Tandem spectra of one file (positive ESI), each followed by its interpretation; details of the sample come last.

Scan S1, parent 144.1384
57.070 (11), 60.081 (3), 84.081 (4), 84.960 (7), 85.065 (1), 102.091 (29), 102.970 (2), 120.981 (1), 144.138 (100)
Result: C8H18NO+; most likely C8H17NO as [M+H]+. No structure assigned. (p = 0.96). RT = 2.8 min.
Candidates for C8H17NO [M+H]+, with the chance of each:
- 0.26 3-methyl-N-propylbutanamide, CCCNC(=O)CC(C)C
- 0.09 N-propylpentanamide, CCCCC(=O)NCCC
- 0.65 other
Annotated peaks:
- m/z 57.070 C4H9+ (C4H9NO lost)
- m/z 60.081 C3H10N+ (C5H8O lost)
- m/z 84.081 C5H10N+ (C3H8O lost)
- m/z 85.065 C5H9O+ (C3H9N lost)
- m/z 102.091 C5H12NO+ (C3H6 lost)
- m/z 144.138 precursor

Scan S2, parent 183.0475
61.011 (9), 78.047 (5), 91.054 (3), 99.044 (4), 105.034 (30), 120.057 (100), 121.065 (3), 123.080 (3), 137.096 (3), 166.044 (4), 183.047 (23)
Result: Composition C9H11O2S+; not identified further. (p = 0.97). RT = 2.2 min.
Annotated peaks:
- m/z 61.011 C2H5S+ (C7H6O2 lost)
- m/z 99.044 C5H7O2+ (C4H4S lost)
- m/z 105.034 C7H5O+ (C2H6OS lost)
- m/z 120.057 C8H8O+•
- m/z 183.047 precursor

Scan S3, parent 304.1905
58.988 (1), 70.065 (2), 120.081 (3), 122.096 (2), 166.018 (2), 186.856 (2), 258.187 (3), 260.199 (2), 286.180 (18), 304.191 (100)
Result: Composition C18H26NO3+; not identified further. (p = 0.90). RT = 2.9 min.
Annotated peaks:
- m/z 70.065 C4H8N+
- m/z 120.081 C8H10N+ (C10H16O3 lost)
- m/z 122.096 C8H12N+ (C10H14O3 lost)
- m/z 286.180 C18H24NO2+ (H2O lost)
- m/z 304.191 precursor

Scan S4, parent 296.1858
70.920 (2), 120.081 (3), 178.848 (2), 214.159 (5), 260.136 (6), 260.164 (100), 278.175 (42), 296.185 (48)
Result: C16H26NO4+; most likely C16H25NO4 as [M+H]+. No structure assigned. (p = 0.79). RT = 2.5 min.
Candidates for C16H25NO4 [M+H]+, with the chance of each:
- 0.17 Serratanidine, CC1(O)CC(O)C23CCCN4CCCC42C(=O)CC3C1O
- 0.11 CC1CC(=O)C23CCCN4CCCC2(O)C4(O)CC3C1O
- 0.06 CC1CC23N4CCCC2(O)C(=O)CC(C1O)C3(O)CCC4
- 0.66 other
Annotated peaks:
- m/z 214.159 C15H20N+ (CH6O4 lost)
- m/z 260.164 C16H22NO2+ (2 H2O lost)
- m/z 278.175 C16H24NO3+ (H2O lost)
- m/z 296.185 precursor

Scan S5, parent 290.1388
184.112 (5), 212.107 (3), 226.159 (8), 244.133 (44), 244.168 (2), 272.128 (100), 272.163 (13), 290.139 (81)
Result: C16H20NO4+; most likely C16H19NO4 as [M+H]+. No structure assigned. (p = 0.88). RT = 2.9 min.
Candidates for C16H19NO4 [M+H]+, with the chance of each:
- 0.06 CC12CC34C5CCCN3C(=O)C=CC4(O)C1CC5OC2=O
- 0.04 CCCCC1(O)C(=O)N(C)c2ccccc2C1=CC(=O)O
- 0.04 2-(1-butylindol-3-yl)butanedioic acid, CCCCn1cc(C(CC(=O)O)C(=O)O)c2ccccc21
- 0.86 other
Annotated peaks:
- m/z 184.112 C13H14N+ (C3H6O4 lost)
- m/z 244.133 C15H18NO2+ (CH2O2 lost)
- m/z 272.128 C16H18NO3+ (H2O lost)
- m/z 290.139 precursor

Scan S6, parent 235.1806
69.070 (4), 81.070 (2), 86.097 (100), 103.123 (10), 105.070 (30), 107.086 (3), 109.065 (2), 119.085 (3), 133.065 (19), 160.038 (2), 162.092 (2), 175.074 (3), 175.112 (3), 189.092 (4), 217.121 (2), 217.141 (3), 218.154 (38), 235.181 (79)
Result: C14H23N2O+; most likely C14H22N2O as [M+H]+. No structure assigned. (p = 0.96). RT = 2.4 min.
Candidates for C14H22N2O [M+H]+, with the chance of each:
- 0.13 N-(5-aminopentyl)-3-phenylpropanamide, NCCCCCNC(=O)CCc1ccccc1 (in silico)
- 0.04 N-(5-aminopentyl)-2-(4-methylphenyl)acetamide, Cc1ccc(CC(=O)NCCCCCN)cc1
- 0.83 other
Annotated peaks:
- m/z 69.070 C5H9+ (C9H14N2O lost)
- m/z 86.097 C5H12N+ (C9H11NO lost)
- m/z 103.123 C5H15N2+ (C9H8O lost)
- m/z 105.070 C8H9+ (C6H14N2O lost)
- m/z 133.065 C9H9O+ (C5H14N2 lost)
- m/z 218.154 C14H20NO+ (NH3 lost)
- m/z 235.181 precursor

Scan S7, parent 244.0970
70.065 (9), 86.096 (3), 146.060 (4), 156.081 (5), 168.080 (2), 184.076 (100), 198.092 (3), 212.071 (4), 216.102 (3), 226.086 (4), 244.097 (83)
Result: Level 4: C14H13NO3 | [M+H]+. RT = 2.7 min.
Annotated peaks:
- m/z 70.065 C4H8N+ (C10H6O3 lost)
- m/z 156.081 C11H10N+ (C3H4O3 lost)
- m/z 184.076 C12H10NO+ (C2H4O2 lost)
- m/z 244.097 precursor

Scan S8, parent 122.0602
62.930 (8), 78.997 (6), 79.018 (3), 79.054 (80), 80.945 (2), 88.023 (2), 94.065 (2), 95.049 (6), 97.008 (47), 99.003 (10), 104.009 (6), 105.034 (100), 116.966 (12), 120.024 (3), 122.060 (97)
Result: Composition C7H8NO+; not identified further. Class: Benzene and substituted derivatives. (p = 1.00). RT = 1.2 min.
Annotated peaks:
- m/z 79.054 C6H7+ (HNCO lost)
- m/z 95.049 C6H7O+ (HCN lost)
- m/z 105.034 C7H5O+ (NH3 lost)
- m/z 122.060 precursor

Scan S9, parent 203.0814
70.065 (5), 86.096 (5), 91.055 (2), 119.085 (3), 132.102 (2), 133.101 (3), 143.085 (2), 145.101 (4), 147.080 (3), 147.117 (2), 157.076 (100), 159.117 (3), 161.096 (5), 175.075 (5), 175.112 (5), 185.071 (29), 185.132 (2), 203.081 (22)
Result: Composition C11H11N2O2+; not identified further. (p = 1.00). RT = 2.7 min.
Annotated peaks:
- m/z 157.076 C10H9N2+ (CH2O2 lost)
- m/z 185.071 C11H9N2O+ (H2O lost)
- m/z 203.081 precursor

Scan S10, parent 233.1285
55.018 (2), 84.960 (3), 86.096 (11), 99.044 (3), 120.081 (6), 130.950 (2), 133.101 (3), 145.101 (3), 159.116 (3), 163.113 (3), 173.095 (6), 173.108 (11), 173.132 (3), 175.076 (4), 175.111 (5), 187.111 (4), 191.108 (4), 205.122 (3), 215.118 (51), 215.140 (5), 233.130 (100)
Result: Composition C13H17N2O2+; not identified further. (p = 0.99). RT = 2.6 min.
Annotated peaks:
- m/z 55.018 C3H3O+ (C10H14N2O lost)
- m/z 86.096 C5H12N+ (C8H5NO2 lost)
- m/z 99.044 C5H7O2+ (C8H10N2 lost)
- m/z 120.081 C8H10N+ (C5H7NO2 lost)
- m/z 173.108 C11H13N2+ (C2H4O2 lost)
- m/z 175.076 C11H11O2+ (C2H6N2 lost)
- m/z 175.111 C12H15O+ (CH2N2O lost)
- m/z 191.108 C12H15O2+ (CH2N2 lost)
- m/z 215.118 C13H15N2O+ (H2O lost)
- m/z 233.130 precursor

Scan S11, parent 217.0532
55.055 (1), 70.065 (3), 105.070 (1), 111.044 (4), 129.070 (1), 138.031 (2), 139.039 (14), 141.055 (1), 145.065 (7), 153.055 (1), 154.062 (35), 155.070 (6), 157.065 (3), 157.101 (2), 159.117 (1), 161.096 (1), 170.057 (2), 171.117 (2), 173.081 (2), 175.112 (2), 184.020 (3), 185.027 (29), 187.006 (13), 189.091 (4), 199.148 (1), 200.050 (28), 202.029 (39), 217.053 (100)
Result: C9H13O4S+; most likely C9H12O4S as [M+H]+. No structure assigned. Class: Phenols. (p = 0.95). RT = 2.8 min.
Annotated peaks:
- m/z 111.044 C6H7O2+ (C3H6O2S lost)
- m/z 139.039 C7H7O3+ (C2H6OS lost)
- m/z 154.062 C8H10O3+•
- m/z 155.070 C8H11O3+ (CH2OS lost)
- m/z 173.081 C8H13O4+ (CS lost)
- m/z 185.027 C8H9O3S+ (CH4O lost)
- m/z 187.006 C7H7O4S+ (C2H6 lost)
- m/z 200.050 C9H12O3S+•
- m/z 202.029 C8H10O4S+•
- m/z 217.053 precursor

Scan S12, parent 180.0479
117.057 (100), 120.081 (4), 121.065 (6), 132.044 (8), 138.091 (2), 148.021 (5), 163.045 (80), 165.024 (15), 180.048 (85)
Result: C9H10NOS+; most likely C9H9NOS as [M+H]+. No structure assigned. Class: Indoles and derivatives. (p = 0.99). RT = 2.5 min.
Candidates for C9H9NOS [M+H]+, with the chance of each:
- 0.20 3-methylsulfinyl-1H-indole, CS(=O)c1c[nH]c2ccccc12
- 0.80 other
Annotated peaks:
- m/z 117.057 C8H7N+•
- m/z 121.065 C8H9O+ (CHNS lost)
- m/z 132.044 C8H6NO+ (CH4S lost)
- m/z 148.021 C8H6NS+ (CH4O lost)
- m/z 163.045 C9H9NS+•
- m/z 165.024 C8H7NOS+•
- m/z 180.048 precursor

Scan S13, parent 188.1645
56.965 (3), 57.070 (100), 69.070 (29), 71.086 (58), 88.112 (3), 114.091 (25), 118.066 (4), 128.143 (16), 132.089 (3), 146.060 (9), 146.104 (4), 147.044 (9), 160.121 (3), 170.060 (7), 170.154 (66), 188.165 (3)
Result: C10H22NO2+; most likely C10H21NO2 as [M+H]+. No structure assigned. (p = 0.95). RT = 3.3 min.
Annotated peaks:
- m/z 57.070 C4H9+ (C6H13NO2 lost)
- m/z 69.070 C5H9+ (C5H13NO2 lost)
- m/z 71.086 C5H11+ (C5H11NO2 lost)
- m/z 114.091 C6H12NO+ (C4H10O lost)
- m/z 128.143 C8H18N+ (C2H4O2 lost)
- m/z 170.154 C10H20NO+ (H2O lost)
- m/z 188.165 precursor

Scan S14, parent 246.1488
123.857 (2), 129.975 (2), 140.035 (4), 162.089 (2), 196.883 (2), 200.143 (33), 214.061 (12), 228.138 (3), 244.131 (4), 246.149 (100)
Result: Composition C15H20NO2+; not identified further. (p = 0.97). RT = 3.0 min.
Annotated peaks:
- m/z 200.143 C14H18N+ (CH2O2 lost)
- m/z 228.138 C15H18NO+ (H2O lost)
- m/z 246.149 precursor

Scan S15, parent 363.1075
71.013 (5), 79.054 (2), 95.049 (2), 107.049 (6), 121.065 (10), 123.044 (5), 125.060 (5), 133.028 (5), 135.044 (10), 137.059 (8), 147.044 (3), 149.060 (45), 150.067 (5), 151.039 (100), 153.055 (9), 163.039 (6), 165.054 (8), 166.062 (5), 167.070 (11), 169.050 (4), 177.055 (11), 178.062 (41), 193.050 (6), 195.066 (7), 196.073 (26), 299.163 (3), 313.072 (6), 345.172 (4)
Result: C18H19O8+; most likely C18H18O8 as [M+H]+. No structure assigned. (p = 0.88). RT = 3.2 min.
Candidates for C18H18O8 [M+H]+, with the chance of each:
- 0.18 COc1cc(C(=O)C(CO)Oc2ccc(C(=O)O)cc2OC)ccc1O (in silico)
- 0.82 other
Annotated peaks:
- m/z 71.013 C3H3O2+
- m/z 107.049 C7H7O+
- m/z 121.065 C8H9O+
- m/z 123.044 C7H7O2+
- m/z 125.060 C7H9O2+
- m/z 133.028 C8H5O2+
- m/z 135.044 C8H7O2+
- m/z 137.059 C8H9O2+
- m/z 149.060 C9H9O2+
- m/z 151.039 C8H7O3+
- m/z 153.055 C8H9O3+
- m/z 163.039 C9H7O3+
- m/z 165.054 C9H9O3+ (C9H10O5 lost)
- m/z 167.070 C9H11O3+ (C9H8O5 lost)
- m/z 169.050 C8H9O4+ (C10H10O4 lost)
- m/z 177.055 C10H9O3+ (C8H10O5 lost)
- m/z 178.062 C10H10O3+•
- m/z 193.050 C10H9O4+ (C8H10O4 lost)
- m/z 195.066 C10H11O4+ (C8H8O4 lost)
- m/z 196.073 C10H12O4+•
- m/z 313.072 C17H13O6+ (CH6O2 lost)

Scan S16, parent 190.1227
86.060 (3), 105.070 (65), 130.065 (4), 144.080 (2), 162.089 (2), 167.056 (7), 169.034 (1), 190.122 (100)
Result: Composition C12H16NO+; not identified further. (p = 0.99). RT = 2.9 min.
Annotated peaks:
- m/z 86.060 C4H8NO+ (C8H8 lost)
- m/z 105.070 C8H9+ (C4H7NO lost)
- m/z 130.065 C9H8N+ (C3H8O lost)
- m/z 190.122 precursor

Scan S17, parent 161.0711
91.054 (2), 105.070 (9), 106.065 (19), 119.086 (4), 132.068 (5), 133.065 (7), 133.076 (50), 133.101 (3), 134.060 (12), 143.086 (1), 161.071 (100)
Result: C9H9N2O+; most likely C9H8N2O as [M+H]+. No structure assigned. (p = 0.96). RT = 2.9 min.
Candidates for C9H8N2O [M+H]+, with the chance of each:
- 0.20 N-(1H-indol-3-yl)formamide, O=CNc1c[nH]c2ccccc12
- 0.04 4-(1,3-oxazol-5-yl)aniline, Nc1ccc(-c2cnco2)cc1
- 0.76 other
Annotated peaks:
- m/z 105.070 C8H9+ (CN2O lost)
- m/z 106.065 C7H8N+ (C2HNO lost)
- m/z 132.068 C8H8N2+•
- m/z 133.076 C8H9N2+ (CO lost)
- m/z 134.060 C8H8NO+ (HCN lost)
- m/z 161.071 precursor

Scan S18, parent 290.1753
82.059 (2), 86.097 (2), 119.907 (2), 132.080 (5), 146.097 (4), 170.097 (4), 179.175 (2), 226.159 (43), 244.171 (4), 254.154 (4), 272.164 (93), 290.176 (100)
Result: Composition C17H24NO3+; not identified further. (p = 1.00). RT = 2.4 min.
Annotated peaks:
- m/z 132.080 C9H10N+ (C8H14O3 lost)
- m/z 146.097 C10H12N+ (C7H12O3 lost)
- m/z 170.097 C12H12N+ (C5H12O3 lost)
- m/z 226.159 C16H20N+ (CH2O2 + H2O lost)
- m/z 244.171 C16H22NO+ (CH2O2 lost)
- m/z 272.164 C17H22NO2+ (H2O lost)
- m/z 290.176 precursor

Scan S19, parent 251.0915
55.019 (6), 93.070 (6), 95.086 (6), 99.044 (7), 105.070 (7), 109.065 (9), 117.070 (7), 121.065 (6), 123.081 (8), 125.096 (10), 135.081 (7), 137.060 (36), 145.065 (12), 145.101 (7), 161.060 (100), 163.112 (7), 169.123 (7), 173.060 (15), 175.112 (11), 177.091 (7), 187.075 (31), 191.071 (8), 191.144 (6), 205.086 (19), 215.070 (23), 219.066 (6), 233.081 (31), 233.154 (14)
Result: C13H15O5+; most likely C13H14O5 as [M+H]+. No structure assigned. (p = 0.75). RT = 3.2 min.
Candidates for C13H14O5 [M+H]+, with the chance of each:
- 0.37 Citrinin, CC1=C2C(=COC(C)C2C)C(=O)C(C(=O)O)=C1O
- 0.04 COc1cc(C2OCC3C(=O)OCC32)ccc1O
- 0.59 other
Annotated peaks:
- m/z 55.019 C3H3O+ (C10H12O4 lost)
- m/z 93.070 C7H9+ (C6H6O5 lost)
- m/z 95.086 C7H11+ (C6H4O5 lost)
- m/z 99.044 C5H7O2+ (C8H8O3 lost)
- m/z 105.070 C8H9+ (C5H6O5 lost)
- m/z 109.065 C7H9O+ (C6H6O4 lost)
- m/z 117.070 C9H9+ (C4H6O5 lost)
- m/z 121.065 C8H9O+ (C5H6O4 lost)
- m/z 123.081 C8H11O+ (C5H4O4 lost)
- m/z 135.081 C9H11O+ (C4H4O4 lost)
- m/z 137.060 C8H9O2+ (C5H6O3 lost)
- m/z 145.065 C10H9O+ (C3H6O4 lost)
- m/z 161.060 C10H9O2+ (C3H6O3 lost)
- m/z 163.112 C11H15O+ (C2O4 lost)
- m/z 173.060 C11H9O2+ (C2H6O3 lost)
- m/z 177.091 C11H13O2+ (C2H2O3 lost)
- m/z 187.075 C12H11O2+ (CH2O2 + H2O lost)
- m/z 191.071 C11H11O3+ (C2H4O2 lost)
- m/z 205.086 C12H13O3+ (CH2O2 lost)
- m/z 215.070 C13H11O3+ (2 H2O lost)
- m/z 219.066 C12H11O4+ (CH4O lost)
- m/z 233.081 C13H13O4+ (H2O lost)

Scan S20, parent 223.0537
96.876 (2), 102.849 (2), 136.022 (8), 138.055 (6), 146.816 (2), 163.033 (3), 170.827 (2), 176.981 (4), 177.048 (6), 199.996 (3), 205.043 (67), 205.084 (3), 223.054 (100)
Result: Composition C10H11N2O2S+; not identified further. (p = 0.98). RT = 1.5 min.
Annotated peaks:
- m/z 136.022 C7H6NS+ (C3H5NO2 lost)
- m/z 138.055 C7H8NO2+ (C3H3NS lost)
- m/z 163.033 C8H7N2S+ (C2H4O2 lost)
- m/z 177.048 C9H9N2S+ (CH2O2 lost)
- m/z 205.043 C10H9N2OS+ (H2O lost)
- m/z 223.054 precursor

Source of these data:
Source given for the study: environmental samples
Acquired on: Q Exactive
Method: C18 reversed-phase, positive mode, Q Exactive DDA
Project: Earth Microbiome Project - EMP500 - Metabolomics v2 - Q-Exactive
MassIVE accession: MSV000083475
